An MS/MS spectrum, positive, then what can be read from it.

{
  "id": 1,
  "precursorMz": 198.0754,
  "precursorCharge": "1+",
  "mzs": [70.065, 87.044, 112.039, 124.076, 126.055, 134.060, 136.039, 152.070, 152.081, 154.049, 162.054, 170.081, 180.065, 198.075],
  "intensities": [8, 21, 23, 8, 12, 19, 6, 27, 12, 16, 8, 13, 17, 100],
  "annotation": ["C4H8N+", "C4H7O2+", "C5H6NO2+ (loss of C4H6O2)", "C7H10NO+ (loss of C2H2O3)", "C6H8NO2+ (loss of C3H4O2)", "C8H8NO+ (loss of CH2O2 + H2O)", "C7H6NO2+ (loss of C2H6O2)", "C8H10NO2+ (loss of CH2O2)", "", "C7H8NO3+ (loss of C2H4O)", "C9H8NO2+ (loss of 2 H2O)", "C8H12NO3+ (loss of CO)", "C9H10NO3+ (loss of H2O)", "precursor"]
}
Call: Composition C9H12NO4+; not identified further. RT = 66 s

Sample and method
Organism: Mus musculus
Instrument: Q Exactive
Preparation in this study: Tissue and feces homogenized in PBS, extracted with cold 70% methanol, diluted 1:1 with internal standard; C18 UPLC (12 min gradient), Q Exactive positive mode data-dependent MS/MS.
Material: feces
Extract: 70% methanol
Genotype: wild type
Title: BAAT knockout mouse metabolome
Accession: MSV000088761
